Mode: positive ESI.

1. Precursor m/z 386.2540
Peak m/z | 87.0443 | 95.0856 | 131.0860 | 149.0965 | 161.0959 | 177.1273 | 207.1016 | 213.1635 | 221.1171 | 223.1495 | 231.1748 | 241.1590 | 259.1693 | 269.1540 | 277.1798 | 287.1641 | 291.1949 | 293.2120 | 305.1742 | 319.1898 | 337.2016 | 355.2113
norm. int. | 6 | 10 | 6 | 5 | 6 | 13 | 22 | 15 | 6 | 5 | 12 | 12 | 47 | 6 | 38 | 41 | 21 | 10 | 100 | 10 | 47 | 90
ann | C4H7O2+ | C7H11+ | C10H11+ | C10H13O+ | C11H13O+ | C12H17O+ | C12H15O3+ | - | - | - | - | C17H21O+ | C17H23O2+ | C18H21O2+ | C17H25O3+ | C18H23O3+ loss of C2H13NO3 | C18H27O3+ loss of C2H9NO3 | C18H29O3+ loss of C2H7NO3 | C18H25O4+ loss of C2H11NO2 | C19H27O4+ loss of CH9NO2 | C19H29O5+ loss of CH7NO | C19H31O6+ loss of CH5N
Call: Ion formula C20H36NO6+; adduct and structure open. (p = 1.00). RT 608 s.

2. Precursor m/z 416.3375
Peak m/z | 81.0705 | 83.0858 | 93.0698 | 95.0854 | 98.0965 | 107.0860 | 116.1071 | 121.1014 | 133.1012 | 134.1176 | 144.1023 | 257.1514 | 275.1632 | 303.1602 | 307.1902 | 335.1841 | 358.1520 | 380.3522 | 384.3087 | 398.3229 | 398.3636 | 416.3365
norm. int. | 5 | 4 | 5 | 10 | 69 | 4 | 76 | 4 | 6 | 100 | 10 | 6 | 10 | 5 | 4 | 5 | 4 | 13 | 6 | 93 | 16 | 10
ann | C6H9+ | C6H11+ | C7H9+ | C7H11+ | C6H12N+ | - | C6H14NO+ | - | C10H13+ | C6H16NO2+ | C7H14NO2+ | - | - | - | - | - | - | - | - | - | - | C23H46NO5+ precursor
Call: Ion formula C23H46NO5+; adduct and structure open. (p = 0.95). RT 613 s.

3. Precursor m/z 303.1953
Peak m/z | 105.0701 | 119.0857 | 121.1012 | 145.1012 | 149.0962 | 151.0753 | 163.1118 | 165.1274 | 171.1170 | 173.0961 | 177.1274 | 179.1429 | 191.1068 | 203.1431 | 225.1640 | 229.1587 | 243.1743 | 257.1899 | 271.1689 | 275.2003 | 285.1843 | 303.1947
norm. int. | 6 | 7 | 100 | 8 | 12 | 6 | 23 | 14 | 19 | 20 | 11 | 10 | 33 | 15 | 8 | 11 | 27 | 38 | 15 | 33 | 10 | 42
ann | C8H9+ | C9H11+ | C9H13+ | C11H13+ | C10H13O+ | C9H11O2+ | C11H15O+ | C11H17O+ | C13H15+ | C12H13O+ | C12H17O+ | C12H19O+ | C12H15O2+ | C14H19O+ | C17H21+ loss of C2H6O3 | C16H21O+ loss of C3H6O2 | C17H23O+ loss of C2H4O2 | C18H25O+ loss of CH2O2 | C18H23O2+ loss of CH4O | C18H27O2+ loss of CO | C19H25O2+ loss of H2O | C19H27O3+ precursor
Call: Ion formula C19H27O3+; adduct and structure open. (p = 0.99). RT 609 s.

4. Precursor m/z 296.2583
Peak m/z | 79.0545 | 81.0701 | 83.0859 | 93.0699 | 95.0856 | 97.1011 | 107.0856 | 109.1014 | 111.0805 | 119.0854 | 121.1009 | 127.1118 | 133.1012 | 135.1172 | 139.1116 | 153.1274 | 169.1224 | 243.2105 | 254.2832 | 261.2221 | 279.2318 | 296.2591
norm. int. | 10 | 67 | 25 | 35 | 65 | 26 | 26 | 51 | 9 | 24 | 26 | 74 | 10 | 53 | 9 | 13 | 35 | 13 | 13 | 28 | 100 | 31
ann | C6H7+ | C6H9+ | C6H11+ | C7H9+ | C7H11+ | C7H13+ | C8H11+ | C8H13+ | C7H11O+ | C9H11+ | C9H13+ | C8H15O+ | C10H13+ | C10H15+ | C9H15O+ | C10H17O+ | C10H17O2+ | C18H27+ loss of 2 H2O + NH3 | - | C18H29O+ loss of H2O + NH3 | C18H31O2+ loss of NH3 | C18H34NO2+ precursor
Call: Ion formula C18H34NO2+; adduct and structure open. (p = 1.00). RT 614 s.

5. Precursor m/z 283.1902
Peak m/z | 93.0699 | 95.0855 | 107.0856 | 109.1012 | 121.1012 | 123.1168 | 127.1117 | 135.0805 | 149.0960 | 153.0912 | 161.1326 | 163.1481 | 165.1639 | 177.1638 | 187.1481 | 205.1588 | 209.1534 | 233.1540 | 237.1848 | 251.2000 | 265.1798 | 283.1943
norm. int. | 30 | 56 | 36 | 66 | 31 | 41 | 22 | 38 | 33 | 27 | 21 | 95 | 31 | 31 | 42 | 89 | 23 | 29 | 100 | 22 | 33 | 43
ann | C7H9+ | C7H11+ | C8H11+ | C8H13+ | C9H13+ | C9H15+ | C8H15O+ | C9H11O+ | C10H13O+ | C9H13O2+ | C12H17+ | C12H19+ | C12H21+ | C13H21+ | C14H19+ loss of C2H8O4 | C14H21O+ loss of C2H6O3 | C13H21O2+ loss of C3H6O2 | C15H21O2+ loss of CH6O2 | C15H25O2+ loss of CH2O2 | - | C16H25O3+ loss of H2O | -
Call: Likely formula C16H26O4 ([M+H]+, ion C16H27O4+). (p = 0.93). RT 606 s.

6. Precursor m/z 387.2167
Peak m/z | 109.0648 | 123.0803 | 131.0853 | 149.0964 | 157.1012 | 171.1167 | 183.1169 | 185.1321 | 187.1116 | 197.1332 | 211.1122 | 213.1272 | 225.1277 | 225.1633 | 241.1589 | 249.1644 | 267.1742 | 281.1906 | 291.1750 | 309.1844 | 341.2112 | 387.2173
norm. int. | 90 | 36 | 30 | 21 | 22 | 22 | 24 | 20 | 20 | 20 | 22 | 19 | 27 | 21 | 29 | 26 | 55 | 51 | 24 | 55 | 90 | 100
ann | C7H9O+ | C8H11O+ | C10H11+ | C10H13O+ | C12H13+ | C13H15+ | C14H15+ | C14H17+ | C13H15O+ | C15H17+ | C15H15O+ | C15H17O+ | C16H17O+ | C17H21+ | C17H21O+ | C19H21+ | C19H23O+ | C20H25O+ | C21H23O+ loss of C2H8O4 | C21H25O2+ loss of C2H6O3 | C22H29O3+ loss of CH2O2 | C23H31O5+ precursor
Call: Ion formula C23H31O5+; adduct and structure open. (p = 1.00). RT 602 s.

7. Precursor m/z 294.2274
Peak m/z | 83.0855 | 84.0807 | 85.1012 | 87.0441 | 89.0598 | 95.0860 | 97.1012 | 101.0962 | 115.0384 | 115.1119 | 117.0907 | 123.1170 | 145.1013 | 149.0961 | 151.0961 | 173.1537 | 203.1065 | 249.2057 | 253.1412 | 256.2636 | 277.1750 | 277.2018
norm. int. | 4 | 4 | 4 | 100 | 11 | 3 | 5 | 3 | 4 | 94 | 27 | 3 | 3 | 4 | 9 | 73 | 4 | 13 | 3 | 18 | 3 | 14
ann | - | - | - | C4H7O2+ | C4H9O2+ | - | C7H13+ | - | C5H7O3+ | C7H15O+ | C6H13O2+ | - | - | - | C6H15O4+ | C10H21O2+ | - | C13H29O4+ loss of CH3NO | - | - | - | C14H29O5+ loss of NH3
Call: Likely formula C14H28O5 ([M+NH4]+, ion C14H32NO5+). (p = 0.96). RT 590 s.
Structure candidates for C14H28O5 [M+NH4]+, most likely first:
  0.09 2-[2-(2-butoxypropoxy)propoxy]propyl formate, CCCCOC(C)COC(C)COC(C)COC=O
  0.07 CCCCOCC(C)OCC(C)OCC(C)OC=O (in silico)
  0.03 CCCCOCCCOCCCOCCCOC=O (in silico)
  0.03 2-[2-(2-butan-2-yloxypropoxy)propoxy]propyl formate, CCC(C)OC(C)COC(C)COC(C)COC=O
  0.78 other

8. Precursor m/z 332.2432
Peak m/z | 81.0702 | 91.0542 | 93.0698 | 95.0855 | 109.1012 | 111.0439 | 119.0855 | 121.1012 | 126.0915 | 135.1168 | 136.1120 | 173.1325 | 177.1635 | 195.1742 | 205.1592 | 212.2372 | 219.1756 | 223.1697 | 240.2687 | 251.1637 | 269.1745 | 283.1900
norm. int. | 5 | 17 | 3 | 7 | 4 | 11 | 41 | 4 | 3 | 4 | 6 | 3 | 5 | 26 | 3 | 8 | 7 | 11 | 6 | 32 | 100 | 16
ann | C6H9+ | C7H7+ | - | C7H11+ | - | C6H7O2+ | C9H11+ | - | - | C10H15+ | - | - | C13H21+ | C13H23O+ | - | C14H30N+ | - | C14H23O2+ | - | C15H23O3+ loss of C2H11NO2 | C15H25O4+ loss of C2H9NO | C16H27O4+ loss of CH7NO
Call: Likely formula C17H30O5 ([M+NH4]+, ion C17H34NO5+). (p = 0.95). RT 618 s.

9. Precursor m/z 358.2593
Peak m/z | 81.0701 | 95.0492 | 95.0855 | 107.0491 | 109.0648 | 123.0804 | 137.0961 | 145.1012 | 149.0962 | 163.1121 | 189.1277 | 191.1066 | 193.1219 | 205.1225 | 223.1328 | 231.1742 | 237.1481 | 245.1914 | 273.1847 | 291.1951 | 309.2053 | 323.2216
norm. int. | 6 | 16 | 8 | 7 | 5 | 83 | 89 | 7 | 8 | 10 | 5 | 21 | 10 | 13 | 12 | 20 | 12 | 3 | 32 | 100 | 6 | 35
ann | C6H9+ | C6H7O+ | C7H11+ | C7H7O+ | C7H9O+ | C8H11O+ | C9H13O+ | C11H13+ | C10H13O+ | C11H15O+ | C13H17O+ | C12H15O2+ | C12H17O2+ | - | - | C16H23O+ | - | - | C18H25O2+ loss of CH11NO3 | C18H27O3+ loss of CH9NO2 | C18H29O4+ loss of CH7NO | C19H31O4+ loss of H2O + NH3
Call: Likely formula C19H32O5 ([M+NH4]+, ion C19H36NO5+). (p = 0.99). RT 593 s.

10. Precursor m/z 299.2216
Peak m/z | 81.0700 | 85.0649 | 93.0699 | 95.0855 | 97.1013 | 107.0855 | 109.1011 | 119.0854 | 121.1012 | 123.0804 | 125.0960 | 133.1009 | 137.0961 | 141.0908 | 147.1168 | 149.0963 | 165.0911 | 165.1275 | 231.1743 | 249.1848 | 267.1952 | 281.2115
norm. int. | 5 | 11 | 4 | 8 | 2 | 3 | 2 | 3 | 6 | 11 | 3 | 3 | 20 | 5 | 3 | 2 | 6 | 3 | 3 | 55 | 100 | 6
ann | C6H9+ | C5H9O+ | - | C7H11+ | - | - | - | - | C9H13+ | C8H11O+ | - | - | C9H13O+ | C8H13O2+ | - | - | - | - | - | C16H25O2+ loss of CH6O2 | C16H27O3+ loss of CH4O | C17H29O3+ loss of H2O
Call: Likely formula C17H30O4 ([M+H]+, ion C17H31O4+). (p = 0.96). RT 612 s.

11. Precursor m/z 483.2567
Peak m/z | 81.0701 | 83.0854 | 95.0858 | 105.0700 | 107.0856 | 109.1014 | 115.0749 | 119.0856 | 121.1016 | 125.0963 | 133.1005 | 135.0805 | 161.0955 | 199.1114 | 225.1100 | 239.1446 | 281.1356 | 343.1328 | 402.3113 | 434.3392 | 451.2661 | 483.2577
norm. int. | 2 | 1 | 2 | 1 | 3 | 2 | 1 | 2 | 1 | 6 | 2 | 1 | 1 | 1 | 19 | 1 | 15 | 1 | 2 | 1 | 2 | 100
ann | C6H9+ | C6H11+ | C7H11+ | C8H9+ | C8H11+ | C8H13+ | C6H11O2+ | C9H11+ | C9H13+ | C8H13O+ | C10H13+ | C9H11O+ | C11H13O+ | C14H15O+ | C10H18NaO4+ | - | C13H22NaO5+ | - | - | - | - | C23H40NaO9+ precursor
Call: Likely formula C23H40O9 ([M+Na]+, ion C23H40NaO9+). (p = 0.94). RT 601 s.

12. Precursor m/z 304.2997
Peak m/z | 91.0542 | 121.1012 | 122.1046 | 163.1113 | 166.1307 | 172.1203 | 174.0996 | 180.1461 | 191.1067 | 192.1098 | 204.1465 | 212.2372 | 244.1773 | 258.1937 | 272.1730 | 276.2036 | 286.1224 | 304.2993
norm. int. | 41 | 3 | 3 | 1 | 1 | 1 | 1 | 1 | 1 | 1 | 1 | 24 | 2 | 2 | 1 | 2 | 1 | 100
ann | C7H7+ | C9H13+ | - | - | - | - | - | - | - | - | - | C14H30N+ loss of C7H8 | - | - | - | - | - | C21H38N+ precursor
Call: Ion formula C21H38N+; adduct and structure open. Likely class: Benzene and substituted derivatives. (p = 0.98). RT 608 s.

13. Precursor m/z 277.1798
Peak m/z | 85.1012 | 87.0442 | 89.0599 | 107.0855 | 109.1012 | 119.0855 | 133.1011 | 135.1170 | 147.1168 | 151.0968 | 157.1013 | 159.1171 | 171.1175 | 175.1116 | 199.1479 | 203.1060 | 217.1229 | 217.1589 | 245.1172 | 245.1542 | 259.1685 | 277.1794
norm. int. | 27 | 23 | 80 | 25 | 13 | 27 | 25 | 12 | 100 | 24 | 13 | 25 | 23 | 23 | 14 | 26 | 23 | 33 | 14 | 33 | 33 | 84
ann | C6H13+ | C4H7O2+ | - | C8H11+ | C8H13+ | C9H11+ | C10H13+ | C10H15+ | C11H15+ | - | C12H13+ | C12H15+ | C13H15+ | C12H15O+ | C15H19+ loss of C2H6O3 | C13H15O2+ loss of C4H10O | C14H17O2+ loss of C3H8O | C15H21O+ loss of C2H4O2 | - | C16H21O2+ loss of CH4O | C17H23O2+ loss of H2O | C17H25O3+ precursor
Call: Ion formula C17H25O3+; adduct and structure open. (p = 1.00). RT 594 s.

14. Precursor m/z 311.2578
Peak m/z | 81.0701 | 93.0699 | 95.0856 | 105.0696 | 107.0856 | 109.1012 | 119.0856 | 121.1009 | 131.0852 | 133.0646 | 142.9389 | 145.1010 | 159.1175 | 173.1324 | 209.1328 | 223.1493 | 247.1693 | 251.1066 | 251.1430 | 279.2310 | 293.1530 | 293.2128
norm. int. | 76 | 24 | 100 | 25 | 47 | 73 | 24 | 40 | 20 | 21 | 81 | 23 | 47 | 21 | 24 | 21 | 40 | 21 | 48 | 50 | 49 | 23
ann | C6H9+ | C7H9+ | C7H11+ | C8H9+ | C8H11+ | C8H13+ | C9H11+ | C9H13+ | C10H11+ | C9H9O+ | - | C11H13+ | C12H15+ | - | - | - | - | - | - | C18H31O2+ loss of CH4O | - | -
Call: Ion formula C19H35O3+; adduct and structure open. (p = 0.95). RT 601 s.

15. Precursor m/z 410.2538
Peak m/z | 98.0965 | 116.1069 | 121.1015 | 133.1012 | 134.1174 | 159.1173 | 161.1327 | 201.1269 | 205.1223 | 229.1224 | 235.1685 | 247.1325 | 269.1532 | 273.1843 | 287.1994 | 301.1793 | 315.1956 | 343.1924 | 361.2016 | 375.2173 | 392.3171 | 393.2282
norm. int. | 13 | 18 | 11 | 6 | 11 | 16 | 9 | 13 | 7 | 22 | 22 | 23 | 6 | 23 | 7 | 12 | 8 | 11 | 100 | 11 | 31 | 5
ann | - | - | C9H13+ | C10H13+ | - | C12H15+ | C12H17+ | C14H17O+ | C13H17O2+ | - | C15H23O2+ | C15H19O3+ | - | C18H25O2+ | - | C19H25O3+ | C20H27O3+ loss of C2H9NO3 | - | C21H29O5+ loss of CH7NO | C22H31O5+ loss of H2O + NH3 | - | C22H33O6+ loss of NH3
Call: Likely formula C22H32O6 ([M+NH4]+, ion C22H36NO6+). (p = 0.97). RT 599 s.

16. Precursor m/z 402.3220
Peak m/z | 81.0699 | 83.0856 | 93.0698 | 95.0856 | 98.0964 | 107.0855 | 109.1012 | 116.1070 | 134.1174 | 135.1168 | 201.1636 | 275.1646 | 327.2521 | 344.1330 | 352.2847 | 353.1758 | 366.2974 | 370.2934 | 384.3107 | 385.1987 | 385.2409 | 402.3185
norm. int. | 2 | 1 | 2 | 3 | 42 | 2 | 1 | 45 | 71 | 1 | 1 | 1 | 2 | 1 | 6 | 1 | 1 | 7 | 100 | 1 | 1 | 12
ann | - | - | - | - | C6H12N+ | - | - | C6H14NO+ | C6H16NO2+ | - | - | - | - | - | C21H38NO3+ loss of CH6O2 | - | - | - | C22H42NO4+ loss of H2O | - | - | C22H44NO5+ precursor
Call: Likely formula C22H43NO5 ([M+H]+, ion C22H44NO5+). (p = 0.92). RT 597 s.

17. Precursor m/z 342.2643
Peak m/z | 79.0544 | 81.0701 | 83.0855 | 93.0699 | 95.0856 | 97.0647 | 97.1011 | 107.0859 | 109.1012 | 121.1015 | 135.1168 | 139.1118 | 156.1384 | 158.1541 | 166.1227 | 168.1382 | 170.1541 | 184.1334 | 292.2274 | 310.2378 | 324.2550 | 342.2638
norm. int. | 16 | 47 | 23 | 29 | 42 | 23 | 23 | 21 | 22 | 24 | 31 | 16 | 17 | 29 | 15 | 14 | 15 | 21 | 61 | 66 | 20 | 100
ann | C6H7+ | C6H9+ | C6H11+ | C7H9+ | C7H11+ | C6H9O+ | C7H13+ | C8H11+ | C8H13+ | C9H13+ | C10H15+ | C9H15O+ | C9H18NO+ | C9H20NO+ | C10H16NO+ | C10H18NO+ | C10H20NO+ | C10H18NO2+ | C18H30NO2+ loss of CH6O2 | C18H32NO3+ loss of CH4O | - | C19H36NO4+ precursor
Call: Ion formula C19H36NO4+; adduct and structure open. (p = 0.99). RT 607 s.

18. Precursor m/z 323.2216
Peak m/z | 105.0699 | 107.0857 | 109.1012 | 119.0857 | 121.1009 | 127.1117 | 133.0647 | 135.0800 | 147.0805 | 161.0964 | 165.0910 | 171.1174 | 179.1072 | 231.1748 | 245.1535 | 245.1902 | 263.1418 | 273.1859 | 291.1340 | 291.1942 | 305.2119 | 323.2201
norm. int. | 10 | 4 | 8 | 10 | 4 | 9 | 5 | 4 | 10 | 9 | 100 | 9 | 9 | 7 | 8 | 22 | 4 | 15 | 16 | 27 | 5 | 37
ann | C8H9+ | - | C8H13+ | C9H11+ | C9H13+ | C8H15O+ | C9H9O+ | C9H11O+ | C10H11O+ | C11H13O+ | C10H13O2+ | C13H15+ | C11H15O2+ | C16H23O+ loss of C3H8O3 | C16H21O2+ loss of C3H10O2 | C17H25O+ loss of C2H6O3 | - | C18H25O2+ loss of CH6O2 | - | - | C19H29O3+ loss of H2O | C19H31O4+ precursor
Call: Ion formula C19H31O4+; adduct and structure open. (p = 1.00). RT 605 s.

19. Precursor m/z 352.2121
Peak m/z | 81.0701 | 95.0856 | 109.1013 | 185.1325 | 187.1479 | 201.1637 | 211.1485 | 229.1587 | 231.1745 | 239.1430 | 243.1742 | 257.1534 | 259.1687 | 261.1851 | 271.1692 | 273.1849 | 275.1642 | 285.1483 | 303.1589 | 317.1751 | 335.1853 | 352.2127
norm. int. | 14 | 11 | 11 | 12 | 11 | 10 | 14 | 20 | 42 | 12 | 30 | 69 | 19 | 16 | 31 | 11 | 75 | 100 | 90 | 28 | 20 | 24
ann | C6H9+ | C7H11+ | C8H13+ | C14H17+ | C14H19+ | C15H21+ | C16H19+ | C16H21O+ | C16H23O+ | C17H19O+ | C17H23O+ | C17H21O2+ loss of C2H9NO3 | C17H23O2+ loss of C2H7NO3 | C17H25O2+ loss of C2H5NO3 | C18H23O2+ loss of CH7NO3 | C18H25O2+ loss of CH5NO3 | C17H23O3+ loss of C2H7NO2 | C18H21O3+ loss of CH9NO2 | C18H23O4+ loss of CH7NO | C19H25O4+ loss of H2O + NH3 | C19H27O5+ loss of NH3 | C19H30NO5+ precursor
Call: Likely formula C19H26O5 ([M+NH4]+, ion C19H30NO5+). (p = 1.00). RT 592 s.

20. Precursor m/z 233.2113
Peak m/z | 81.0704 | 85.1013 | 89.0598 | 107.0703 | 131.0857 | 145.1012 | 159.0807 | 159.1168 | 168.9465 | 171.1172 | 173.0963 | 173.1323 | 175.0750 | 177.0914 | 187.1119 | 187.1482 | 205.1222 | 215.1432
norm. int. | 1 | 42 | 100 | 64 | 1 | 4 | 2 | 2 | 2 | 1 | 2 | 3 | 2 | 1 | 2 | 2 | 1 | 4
ann | - | C6H13+ | - | C4H11O3+ | - | - | - | - | - | - | - | - | - | - | - | - | - | -
Call: Likely formula C13H28O3 ([M+H]+, ion C13H29O3+). (p = 0.99). RT 601 s.
Structure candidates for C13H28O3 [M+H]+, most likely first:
  0.27 2-(2-nonoxyethoxy)ethanol, CCCCCCCCCOCCOCCO
  0.10 2-[2-(7-methyloctoxy)ethoxy]ethanol, CC(C)CCCCCCOCCOCCO
  0.63 other

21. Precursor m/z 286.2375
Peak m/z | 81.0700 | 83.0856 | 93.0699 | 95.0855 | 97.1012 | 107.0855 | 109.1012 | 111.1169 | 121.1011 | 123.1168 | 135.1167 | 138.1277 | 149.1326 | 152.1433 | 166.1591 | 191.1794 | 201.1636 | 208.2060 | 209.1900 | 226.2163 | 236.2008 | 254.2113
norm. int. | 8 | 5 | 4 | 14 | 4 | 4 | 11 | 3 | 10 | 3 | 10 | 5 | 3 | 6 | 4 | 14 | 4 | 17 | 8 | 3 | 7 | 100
ann | C6H9+ | C6H11+ | - | C7H11+ | C7H13+ | C8H11+ | C8H13+ | - | C9H13+ | - | C10H15+ | C9H16N+ | - | C10H18N+ | - | C14H23+ loss of C2H9NO3 | - | C14H26N+ loss of C2H6O3 | C14H25O+ loss of C2H7NO2 | - | C15H26NO+ loss of CH6O2 | C15H28NO2+ loss of CH4O
Call: Likely formula C16H31NO3 ([M+H]+, ion C16H32NO3+). (p = 0.99). RT 598 s.

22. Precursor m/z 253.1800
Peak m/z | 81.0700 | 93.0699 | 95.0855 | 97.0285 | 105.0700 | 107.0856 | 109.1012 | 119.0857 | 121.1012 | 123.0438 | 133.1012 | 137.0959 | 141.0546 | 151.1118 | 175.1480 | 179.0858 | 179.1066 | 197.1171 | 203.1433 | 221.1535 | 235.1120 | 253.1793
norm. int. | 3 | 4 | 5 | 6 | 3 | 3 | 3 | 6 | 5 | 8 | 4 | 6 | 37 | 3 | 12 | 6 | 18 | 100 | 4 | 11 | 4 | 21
ann | - | - | C7H11+ | C5H5O2+ | - | - | - | C9H11+ | C9H13+ | C7H7O2+ | C10H13+ | C9H13O+ | C7H9O3+ | - | C13H19+ loss of C2H6O3 | - | C11H15O2+ loss of C4H10O | C11H17O3+ loss of C4H8 | C14H19O+ loss of CH6O2 | C14H21O2+ loss of CH4O | - | C15H25O3+ precursor
Call: Likely formula C15H24O3 ([M+H]+, ion C15H25O3+). (p = 0.91). RT 597 s.

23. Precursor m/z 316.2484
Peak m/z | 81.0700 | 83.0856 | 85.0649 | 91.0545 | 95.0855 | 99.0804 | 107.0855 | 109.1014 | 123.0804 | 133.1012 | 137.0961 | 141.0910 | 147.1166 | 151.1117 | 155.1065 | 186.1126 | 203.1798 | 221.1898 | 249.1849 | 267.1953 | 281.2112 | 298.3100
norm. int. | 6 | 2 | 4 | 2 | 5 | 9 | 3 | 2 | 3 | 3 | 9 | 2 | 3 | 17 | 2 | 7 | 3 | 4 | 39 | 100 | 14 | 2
ann | C6H9+ | - | - | - | C7H11+ | C6H11O+ | - | - | - | - | C9H13O+ | - | - | C10H15O+ | - | C9H16NO3+ | - | - | C16H25O2+ loss of CH9NO2 | C16H27O3+ loss of CH7NO | C17H29O3+ loss of H2O + NH3 | -
Call: Ion formula C17H34NO4+; adduct and structure open. (p = 1.00). RT 612 s.

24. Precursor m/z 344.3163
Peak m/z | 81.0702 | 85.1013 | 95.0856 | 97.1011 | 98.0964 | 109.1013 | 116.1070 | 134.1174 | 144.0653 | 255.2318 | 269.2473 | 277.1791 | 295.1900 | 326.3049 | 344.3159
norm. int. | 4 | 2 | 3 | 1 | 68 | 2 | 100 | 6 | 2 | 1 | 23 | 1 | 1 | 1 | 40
ann | - | - | - | - | C6H12N+ | - | C6H14NO+ | C6H16NO2+ | - | - | C17H33O2+ loss of C3H9NO | - | - | - | C20H42NO3+ precursor
Call: Likely formula C20H41NO3 ([M+H]+, ion C20H42NO3+). Likely class: Fatty Acyls. (p = 1.00). RT 605 s.
Structure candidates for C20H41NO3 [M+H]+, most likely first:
  0.26 N,N-bis(2-hydroxypropyl)tetradecanamide, CCCCCCCCCCCCCC(=O)N(CC(C)O)CC(C)O
  0.74 other

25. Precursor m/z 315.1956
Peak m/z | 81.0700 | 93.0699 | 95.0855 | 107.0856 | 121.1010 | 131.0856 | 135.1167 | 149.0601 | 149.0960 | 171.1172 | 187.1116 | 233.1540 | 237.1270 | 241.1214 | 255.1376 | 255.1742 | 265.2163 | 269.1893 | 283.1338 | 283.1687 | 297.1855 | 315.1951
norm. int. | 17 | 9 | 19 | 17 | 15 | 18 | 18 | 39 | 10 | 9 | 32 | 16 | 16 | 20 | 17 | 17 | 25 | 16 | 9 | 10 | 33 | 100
ann | C6H9+ | C7H9+ | C7H11+ | C8H11+ | C9H13+ | C10H11+ | C10H15+ | C9H9O2+ | C10H13O+ | C13H15+ | C13H15O+ | C15H21O2+ loss of C5H6O | C17H17O+ loss of C3H10O2 | C16H17O2+ loss of C4H10O | C17H19O2+ loss of C3H8O | C18H23O+ loss of C2H4O2 | - | C19H25O+ loss of CH2O2 | - | C19H23O2+ loss of CH4O | C20H25O2+ loss of H2O | C20H27O3+ precursor
Call: Ion formula C20H27O3+; adduct and structure open. (p = 1.00). RT 607 s.

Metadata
Source given for the study: environmental samples
MS platform: Q Exactive
Sample: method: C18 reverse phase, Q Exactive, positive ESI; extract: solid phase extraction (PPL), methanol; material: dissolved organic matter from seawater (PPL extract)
Dataset: Lab ETNP 2017 and 2018
